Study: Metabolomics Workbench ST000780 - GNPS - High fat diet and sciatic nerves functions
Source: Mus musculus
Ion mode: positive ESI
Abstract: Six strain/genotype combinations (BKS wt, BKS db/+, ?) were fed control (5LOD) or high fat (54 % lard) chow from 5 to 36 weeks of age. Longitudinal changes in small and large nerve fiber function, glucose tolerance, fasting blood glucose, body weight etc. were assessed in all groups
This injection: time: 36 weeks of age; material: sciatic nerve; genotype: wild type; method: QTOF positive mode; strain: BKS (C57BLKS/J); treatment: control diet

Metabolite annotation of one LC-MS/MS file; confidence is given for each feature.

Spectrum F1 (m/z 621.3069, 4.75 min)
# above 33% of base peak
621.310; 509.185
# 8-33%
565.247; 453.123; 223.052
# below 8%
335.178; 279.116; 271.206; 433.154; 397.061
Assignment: C33H51O7P2+; most likely C33H50O7P2 as [M+H]+. No structure assigned. Likely class: Benzene and substituted derivatives. Confidence 0.95.
Fragment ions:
223.052 C11H12O3P+
271.206 C19H27O+
397.061 C17H19O7P2+
433.154 C19H31O7P2+
453.123 C21H27O7P2+
509.185 C25H35O7P2+
565.247 C29H43O7P2+
621.310 C33H51O7P2+ (precursor)
Candidates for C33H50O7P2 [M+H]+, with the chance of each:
CC(C)(C)c1ccc(OP2OCC3(CO2)COP(=O)(Oc2ccc(C(C)(C)C)cc2C(C)(C)C)OC3)c(C(C)(C)C)c1 30%
CC(C)(C)c1ccc(OP2(=O)OCC3(CO2)COP(=O)(c2ccc(C(C)(C)C)cc2C(C)(C)C)OC3)c(C(C)(C)C)c1 (in silico) 4%
not listed 66%

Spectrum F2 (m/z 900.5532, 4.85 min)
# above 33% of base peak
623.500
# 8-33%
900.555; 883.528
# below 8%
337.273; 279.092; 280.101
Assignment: Fragments are those of a phosphatidylinositol. Mass fits PI 38:6, C47H79O13P, as [M+NH4]+.
Fragment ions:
337.273 C21H37O3+
883.528 C47H80O13P+
900.555 C47H83NO13P+ (precursor)

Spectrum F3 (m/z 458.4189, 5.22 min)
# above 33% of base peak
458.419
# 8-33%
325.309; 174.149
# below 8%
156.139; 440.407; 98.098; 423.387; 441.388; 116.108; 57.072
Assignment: C27H56NO4+; most likely C27H55NO4 as [M+H]+. No structure assigned. Likely class: Fatty Acyls. Confidence 0.94.
Fragment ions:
116.108 C6H14NO+
156.139 C9H18NO+
174.149 C9H20NO2+
325.309 C21H41O2+
440.407 C27H54NO3+
458.419 C27H56NO4+ (precursor)
Candidates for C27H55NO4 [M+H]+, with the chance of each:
CCCCCCCCCCCCCCCCCC(=O)OC(C)CN(CC(C)O)CC(C)O (in silico) 10%
not listed 90%

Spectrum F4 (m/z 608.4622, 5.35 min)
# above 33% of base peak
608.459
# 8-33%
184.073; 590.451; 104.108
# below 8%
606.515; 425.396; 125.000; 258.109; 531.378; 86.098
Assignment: Fragments are those of a lysophosphatidylcholine. Mass fits LPC 24:0, C32H66NO7P, as [M+H]+.
Fragment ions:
104.108 C5H14NO+
125.000 C2H6O4P+
184.073 C5H15NO4P+
258.109 C8H21NO6P+
425.396 C27H53O3+
531.378 C29H56O6P+
590.451 C32H65NO6P+
608.459 C32H67NO7P+ (precursor)

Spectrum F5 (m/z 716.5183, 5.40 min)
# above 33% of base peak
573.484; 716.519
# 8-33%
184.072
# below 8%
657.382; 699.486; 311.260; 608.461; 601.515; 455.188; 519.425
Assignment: Not annotated.

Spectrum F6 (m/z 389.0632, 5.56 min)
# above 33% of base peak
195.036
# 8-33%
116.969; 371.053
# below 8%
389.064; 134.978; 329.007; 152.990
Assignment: No annotation.

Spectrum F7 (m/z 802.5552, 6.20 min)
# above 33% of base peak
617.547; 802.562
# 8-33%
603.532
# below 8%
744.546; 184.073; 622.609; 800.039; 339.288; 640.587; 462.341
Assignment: PS 37:2, C43H80NO10P, [M+H]+; phosphatidylserine by its class-specific fragments.
Fragment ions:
603.532 C39H71O4+
617.547 C40H73O4+
802.562 C43H81NO10P+ (precursor)

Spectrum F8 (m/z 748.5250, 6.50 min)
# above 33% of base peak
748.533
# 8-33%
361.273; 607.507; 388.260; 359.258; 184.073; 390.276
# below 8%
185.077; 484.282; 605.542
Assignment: Ion formula C43H75NO7P+; adduct and structure open. Likely class: Glycerophospholipids. Confidence 0.99.
Fragment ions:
184.073 C5H15NO4P+
359.258 C23H35O3+
361.273 C23H37O3+
388.260 C20H39NO4P+
390.276 C20H41NO4P+
484.282 C25H43NO6P+
748.533 C43H75NO7P+ (precursor)

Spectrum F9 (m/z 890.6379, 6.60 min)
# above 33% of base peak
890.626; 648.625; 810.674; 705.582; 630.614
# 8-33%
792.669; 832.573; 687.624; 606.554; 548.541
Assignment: C48H92NO11S+; most likely C48H91NO11S as [M+H]+. No structure assigned. Likely class: Sphingolipids. Confidence 0.95.
Fragment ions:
548.541 C36H70NO2+
687.624 C45H83O4+
792.669 C48H90NO7+

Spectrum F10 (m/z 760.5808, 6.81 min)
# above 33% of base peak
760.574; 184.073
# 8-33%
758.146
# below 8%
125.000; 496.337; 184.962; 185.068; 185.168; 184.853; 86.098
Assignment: Fragments are those of a phosphatidylcholine. Mass fits PC 34:1, C42H82NO8P, as [M+H]+.
Fragment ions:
125.000 C2H6O4P+
184.073 C5H15NO4P+
496.337 C24H51NO7P+

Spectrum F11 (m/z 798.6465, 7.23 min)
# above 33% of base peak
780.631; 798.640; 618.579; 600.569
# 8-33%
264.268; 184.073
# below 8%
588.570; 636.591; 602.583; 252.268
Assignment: C46H88NO9+; most likely C46H87NO9 as [M+H]+. No structure assigned. Likely class: Sphingolipids. Confidence 0.99.
Fragment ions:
264.268 C18H34N+
588.570 C39H74NO2+
602.583 C40H76NO2+
618.579 C40H76NO3+
636.591 C40H78NO4+
780.631 C46H86NO8+
798.640 C46H88NO9+ (precursor)

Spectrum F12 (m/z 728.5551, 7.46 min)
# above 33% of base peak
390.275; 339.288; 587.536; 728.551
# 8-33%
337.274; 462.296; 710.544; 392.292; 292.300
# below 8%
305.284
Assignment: [M+H]+ of C41H78NO7P. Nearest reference: PE O-36:3; the fit is partial. Sum composition; the individual chains are not resolved.
Fragment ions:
292.300 C20H38N+
305.284 C21H37O+
339.288 C21H39O3+
390.275 C20H41NO4P+
462.296 C23H45NO6P+
710.544 C41H77NO6P+
728.551 C41H79NO7P+ (precursor)

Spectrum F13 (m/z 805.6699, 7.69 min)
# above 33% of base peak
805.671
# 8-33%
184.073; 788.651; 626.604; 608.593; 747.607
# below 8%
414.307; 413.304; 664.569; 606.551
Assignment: No annotation.

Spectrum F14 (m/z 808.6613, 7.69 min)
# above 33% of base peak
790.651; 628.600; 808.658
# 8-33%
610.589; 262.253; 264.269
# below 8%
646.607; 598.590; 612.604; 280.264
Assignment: C48H90NO8+; most likely C48H89NO8 as [M+H]+. No structure assigned. Likely class: Sphingolipids. Confidence 0.99.
Fragment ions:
262.253 C18H32N+
264.269 C18H34N+
628.600 C42H78NO2+
790.651 C48H88NO7+
808.658 C48H90NO8+ (precursor)

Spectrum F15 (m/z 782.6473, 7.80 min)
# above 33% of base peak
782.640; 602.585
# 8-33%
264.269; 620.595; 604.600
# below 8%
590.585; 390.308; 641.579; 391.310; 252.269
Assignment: hexosylceramide; HexCer 18:1;O2/22:1; C46H87NO8; [M+H]+.
Fragment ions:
252.269 C17H34N+
264.269 C18H34N+
590.585 C39H76NO2+
602.585 C40H76NO2+
604.600 C40H78NO2+
620.595 C40H78NO3+

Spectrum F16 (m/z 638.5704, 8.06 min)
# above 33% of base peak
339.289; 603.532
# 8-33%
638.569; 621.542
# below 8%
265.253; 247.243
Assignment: DG 18:1_18:1, C39H72O5, [M+NH4]+; diacylglycerol by its class-specific fragments.
Fragment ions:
339.289 C21H39O3+
603.532 C39H71O4+
621.542 C39H73O5+
638.569 C39H76NO5+ (precursor)

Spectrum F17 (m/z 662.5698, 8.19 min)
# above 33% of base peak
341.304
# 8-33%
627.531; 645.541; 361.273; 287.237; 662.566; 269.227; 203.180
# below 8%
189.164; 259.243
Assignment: Head-group and chain ions give diacylglycerol: DG 18:0_20:4, C41H72O5, [M+NH4]+.
Fragment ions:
203.180 C15H23+
269.227 C20H29+
287.237 C20H31O+
341.304 C21H41O3+
361.273 C23H37O3+
627.531 C41H71O4+
645.541 C41H73O5+
662.566 C41H76NO5+ (precursor)

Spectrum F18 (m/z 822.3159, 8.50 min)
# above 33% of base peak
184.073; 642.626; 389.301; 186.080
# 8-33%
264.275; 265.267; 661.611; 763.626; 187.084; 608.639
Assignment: No confident match or formula.

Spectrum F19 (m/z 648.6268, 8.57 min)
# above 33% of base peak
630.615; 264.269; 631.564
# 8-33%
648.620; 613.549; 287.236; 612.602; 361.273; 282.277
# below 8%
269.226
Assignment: Level 3: Cer 18:1;O2/24:1 | C42H81NO3 | [M+H]+.
Fragment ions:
264.269 C18H34N+
269.226 C20H29+
282.277 C18H36NO+
287.236 C20H31O+
630.615 C42H80NO2+

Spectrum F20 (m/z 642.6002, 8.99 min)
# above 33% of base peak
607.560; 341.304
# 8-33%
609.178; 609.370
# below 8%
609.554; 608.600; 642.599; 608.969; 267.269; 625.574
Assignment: Lipid: DG 18:0_18:0 (C39H76O5, [M+NH4]+).
Fragment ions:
267.269 C18H35O+
341.304 C21H41O3+
625.574 C39H77O5+
642.599 C39H80NO5+ (precursor)

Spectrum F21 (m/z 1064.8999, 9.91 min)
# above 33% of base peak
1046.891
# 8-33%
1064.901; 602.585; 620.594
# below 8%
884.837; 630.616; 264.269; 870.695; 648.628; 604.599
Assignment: C64H122NO10+; most likely C64H121NO10 as [M+H]+. No structure assigned. Confidence 0.97.
Fragment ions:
264.269 C18H34N+
602.585 C40H76NO2+
620.594 C40H78NO3+
630.616 C42H80NO2+
1046.891 C64H120NO9+
1064.901 C64H122NO10+ (precursor)
Candidates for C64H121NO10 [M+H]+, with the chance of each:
CCCCCCC=CCCCCCCCCCC(=O)OC1C(OCC(NC(=O)C(O)CCCCCCCCCCCCCCCCCCCC)C(O)C=CCCCCCCCCCCCCC)OC(CO)C(O)C1O 29%
not listed 71%

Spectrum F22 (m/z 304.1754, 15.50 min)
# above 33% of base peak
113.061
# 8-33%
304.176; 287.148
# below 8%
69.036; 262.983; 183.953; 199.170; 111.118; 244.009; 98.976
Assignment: C14H26NO6+; most likely C14H22O6 as [M+NH4]+. No structure assigned. Likely class: Carboxylic acids and derivatives. Confidence 0.97.
Fragment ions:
113.061 C6H9O2+
287.148 C14H23O6+
304.176 C14H26NO6+ (precursor)
Candidates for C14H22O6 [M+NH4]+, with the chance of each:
C=C(C)C(=O)OCCOCCOCCOC(=O)C(=C)C 55%
not listed 45%

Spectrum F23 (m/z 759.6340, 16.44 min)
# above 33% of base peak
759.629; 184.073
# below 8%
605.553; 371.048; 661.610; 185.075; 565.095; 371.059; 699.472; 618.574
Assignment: SM 38:1;O2, C43H87N2O6P, [M+H]+; sphingomyelin by its class-specific fragments.
Fragment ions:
184.073 C5H15NO4P+

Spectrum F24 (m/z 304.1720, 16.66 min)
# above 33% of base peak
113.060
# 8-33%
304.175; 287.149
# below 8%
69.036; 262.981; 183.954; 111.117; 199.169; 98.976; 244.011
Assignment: C14H26NO6+; most likely C14H22O6 as [M+NH4]+. No structure assigned. Likely class: Carboxylic acids and derivatives. Confidence 0.97.
Fragment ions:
113.060 C6H9O2+
287.149 C14H23O6+
304.175 C14H26NO6+ (precursor)
Candidates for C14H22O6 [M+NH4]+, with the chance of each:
C=C(C)C(=O)OCCOCCOCCOC(=O)C(=C)C 55%
not listed 45%

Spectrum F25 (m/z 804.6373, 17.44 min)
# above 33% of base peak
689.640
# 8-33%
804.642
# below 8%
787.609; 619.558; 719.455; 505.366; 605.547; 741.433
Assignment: Ion formula C45H91NO8P+; adduct and structure open. Confidence 1.00.

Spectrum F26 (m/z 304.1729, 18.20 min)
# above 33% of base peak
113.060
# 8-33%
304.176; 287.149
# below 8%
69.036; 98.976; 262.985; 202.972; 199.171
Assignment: C14H26NO6+; most likely C14H22O6 as [M+NH4]+. No structure assigned. Likely class: Carboxylic acids and derivatives. Confidence 0.97.
Fragment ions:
113.060 C6H9O2+
287.149 C14H23O6+
304.176 C14H26NO6+ (precursor)
Candidates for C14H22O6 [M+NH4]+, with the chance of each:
C=C(C)C(=O)OCCOCCOCCOC(=O)C(=C)C 55%
not listed 45%

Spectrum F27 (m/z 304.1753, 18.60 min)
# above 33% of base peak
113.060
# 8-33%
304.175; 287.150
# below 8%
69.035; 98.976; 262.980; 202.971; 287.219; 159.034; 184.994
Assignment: C14H26NO6+; most likely C14H22O6 as [M+NH4]+. No structure assigned. Likely class: Carboxylic acids and derivatives. Confidence 0.97.
Fragment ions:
113.060 C6H9O2+
287.150 C14H23O6+
304.175 C14H26NO6+ (precursor)
Candidates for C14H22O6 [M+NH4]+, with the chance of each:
C=C(C)C(=O)OCCOCCOCCOC(=O)C(=C)C 55%
not listed 45%

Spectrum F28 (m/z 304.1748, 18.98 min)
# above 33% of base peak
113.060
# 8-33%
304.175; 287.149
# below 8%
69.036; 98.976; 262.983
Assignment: C14H26NO6+; most likely C14H22O6 as [M+NH4]+. No structure assigned. Likely class: Carboxylic acids and derivatives. Confidence 0.97.
Fragment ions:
113.060 C6H9O2+
287.149 C14H23O6+
304.175 C14H26NO6+ (precursor)
Candidates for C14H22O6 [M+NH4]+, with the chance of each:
C=C(C)C(=O)OCCOCCOCCOC(=O)C(=C)C 55%
not listed 45%

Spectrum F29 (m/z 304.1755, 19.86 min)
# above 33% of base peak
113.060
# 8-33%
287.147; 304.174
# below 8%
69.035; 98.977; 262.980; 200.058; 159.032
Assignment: C14H26NO6+; most likely C14H22O6 as [M+NH4]+. No structure assigned. Likely class: Carboxylic acids and derivatives. Confidence 0.97.
Fragment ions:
113.060 C6H9O2+
287.147 C14H23O6+
304.174 C14H26NO6+ (precursor)
Candidates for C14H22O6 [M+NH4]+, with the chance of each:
C=C(C)C(=O)OCCOCCOCCOC(=O)C(=C)C 55%
not listed 45%
